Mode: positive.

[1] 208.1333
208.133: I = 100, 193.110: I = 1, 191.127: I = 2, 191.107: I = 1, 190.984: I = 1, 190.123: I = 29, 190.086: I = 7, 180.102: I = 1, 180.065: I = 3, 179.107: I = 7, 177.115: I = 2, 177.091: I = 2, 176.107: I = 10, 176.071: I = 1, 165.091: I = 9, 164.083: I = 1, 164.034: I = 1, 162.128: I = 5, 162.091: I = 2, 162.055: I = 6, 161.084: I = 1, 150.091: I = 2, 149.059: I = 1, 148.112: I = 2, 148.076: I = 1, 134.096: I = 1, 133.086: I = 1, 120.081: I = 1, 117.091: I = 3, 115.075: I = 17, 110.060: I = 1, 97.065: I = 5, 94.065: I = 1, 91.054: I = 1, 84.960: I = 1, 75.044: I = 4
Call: Ion formula C12H18NO2+; adduct and structure open. (p = 1.00). Eluted at 192 s.
Peak formulas, by exact mass: 75.044 C3H7O2+ | 97.065 C6H9O+ | 115.075 C6H11O2+ (loss of C6H7N) | 117.091 C6H13O2+ (loss of C6H5N) | 148.112 C10H14N+ (loss of C2H4O2) | 150.091 C9H12NO+ (loss of C3H6O) | 162.091 C10H12NO+ (loss of C2H6O) | 162.128 C11H16N+ (loss of CH2O2) | 165.091 C10H13O2+ (loss of C2H5N) | 176.107 C11H14NO+ (loss of CH4O) | 177.091 C11H13O2+ (loss of CH5N) | 179.107 C11H15O2+ (loss of CH3N) | 190.123 C12H16NO+ (loss of H2O) | 208.133 C12H18NO2+ (precursor)

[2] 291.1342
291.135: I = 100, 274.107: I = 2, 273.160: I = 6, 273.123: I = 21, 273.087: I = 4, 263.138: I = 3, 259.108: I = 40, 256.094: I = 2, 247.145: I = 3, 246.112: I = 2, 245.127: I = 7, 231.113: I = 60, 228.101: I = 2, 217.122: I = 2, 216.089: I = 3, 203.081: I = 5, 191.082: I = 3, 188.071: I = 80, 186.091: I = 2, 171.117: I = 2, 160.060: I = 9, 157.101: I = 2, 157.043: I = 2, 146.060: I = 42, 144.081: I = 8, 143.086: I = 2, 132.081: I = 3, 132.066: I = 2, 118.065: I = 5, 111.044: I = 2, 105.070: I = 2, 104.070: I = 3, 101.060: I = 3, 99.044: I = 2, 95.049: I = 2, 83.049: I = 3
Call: Ion formula C15H19N2O4+; adduct and structure open. (p = 1.00). Eluted at 194 s.
Peak formulas, by exact mass: 118.065 C8H8N+ | 144.081 C10H10N+ | 146.060 C9H8NO+ | 160.060 C6H10NO4+ | 188.071 C11H10NO2+ | 191.082 C10H11N2O2+ | 203.081 C11H11N2O2+ (loss of C4H8O2) | 231.113 C13H15N2O2+ (loss of C2H4O2) | 259.108 C14H15N2O3+ (loss of CH4O) | 263.138 C14H19N2O3+ (loss of CO) | 273.123 C15H17N2O3+ (loss of H2O) | 291.135 C15H19N2O4+ (precursor)

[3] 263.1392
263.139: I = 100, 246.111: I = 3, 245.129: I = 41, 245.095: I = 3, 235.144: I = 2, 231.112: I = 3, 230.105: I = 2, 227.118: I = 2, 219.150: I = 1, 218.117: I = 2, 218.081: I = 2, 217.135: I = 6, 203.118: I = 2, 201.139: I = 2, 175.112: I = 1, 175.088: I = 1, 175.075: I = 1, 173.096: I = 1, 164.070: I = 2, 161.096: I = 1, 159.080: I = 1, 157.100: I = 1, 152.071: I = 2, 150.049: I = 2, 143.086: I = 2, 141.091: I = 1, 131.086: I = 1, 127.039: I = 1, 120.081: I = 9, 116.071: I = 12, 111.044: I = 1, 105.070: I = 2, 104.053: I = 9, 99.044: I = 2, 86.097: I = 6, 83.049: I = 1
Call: Ion formula C14H19N2O3+; adduct and structure open. (p = 0.99). Eluted at 197 s.
Peak formulas, by exact mass: 86.097 C5H12N+ | 99.044 C5H7O2+ | 116.071 C5H10NO2+ | 120.081 C8H10N+ | 143.086 C11H11+ | 152.071 C8H10NO2+ | 201.139 C13H17N2+ (loss of CH2O3) | 203.118 C12H15N2O+ (loss of C2H4O2) | 218.117 C13H16NO2+ (loss of CH3NO) | 227.118 C14H15N2O+ (loss of 2 H2O) | 231.112 C13H15N2O2+ (loss of CH4O) | 245.129 C14H17N2O2+ (loss of H2O) | 263.139 C14H19N2O3+ (precursor)

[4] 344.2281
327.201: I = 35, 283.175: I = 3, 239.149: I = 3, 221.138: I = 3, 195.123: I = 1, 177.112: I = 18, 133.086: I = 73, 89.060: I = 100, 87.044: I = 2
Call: heptaethylene glycol, OCCOCCOCCOCCOCCOCCOCCO; C14H30O8, [M+NH4]+. No standard was run. (p = 0.96). Eluted at 199 s.
Peak formulas, by exact mass: 89.060 C4H9O2+ from *CCOCCO | 133.086 C6H13O3+ from *CCOCCOCCO | 177.112 C8H17O4+ from *CCOCCOCCOCCO | 327.201 C14H31O8+ (loss of NH3)
Possible structures for C14H30O8 [M+NH4]+ (probability): heptaethylene glycol, OCCOCCOCCOCCOCCOCCOCCO, p=0.96 | something else, p=0.04

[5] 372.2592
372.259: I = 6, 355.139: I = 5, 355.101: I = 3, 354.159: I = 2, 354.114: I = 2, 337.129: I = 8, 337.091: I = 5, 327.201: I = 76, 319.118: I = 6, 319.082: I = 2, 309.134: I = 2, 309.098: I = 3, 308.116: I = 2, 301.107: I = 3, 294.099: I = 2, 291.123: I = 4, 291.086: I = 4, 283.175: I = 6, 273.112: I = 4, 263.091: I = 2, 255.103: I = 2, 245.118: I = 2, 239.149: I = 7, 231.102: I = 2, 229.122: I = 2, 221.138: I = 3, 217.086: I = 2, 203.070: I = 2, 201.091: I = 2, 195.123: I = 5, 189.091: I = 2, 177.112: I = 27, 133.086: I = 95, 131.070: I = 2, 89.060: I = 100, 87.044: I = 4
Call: C16H38NO8+; most likely C16H34O8 as [M+NH4]+. No structure assigned. (p = 0.96). Eluted at 199 s.
Peak formulas, by exact mass: 89.060 C4H9O2+ | 133.086 C6H13O3+ | 177.112 C8H17O4+ | 195.123 C8H19O5+ | 239.149 C10H23O6+ | 283.175 C12H27O7+ (loss of C4H11NO) | 327.201 C14H31O8+ (loss of C2H7N) | 372.259 C16H38NO8+ (precursor)
Possible structures for C16H34O8 [M+NH4]+ (probability): CCOCCOCCOCCOCCOCCOCCOCCO, p=0.20 | something else, p=0.80

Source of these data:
Source given for the study: environmental samples
Acquired on: Q Exactive
Preparation in this study: DOM extracted from seawater by solid-phase extraction (PPL cartridges); analysed by LC-MS on a Q Exactive.
Extract: solid-phase extraction (PPL)
Method: Q Exactive LC-MS
Material: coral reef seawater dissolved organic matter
Setting: coral reef
Study: DOM - Curacao Coral Reef
Keywords: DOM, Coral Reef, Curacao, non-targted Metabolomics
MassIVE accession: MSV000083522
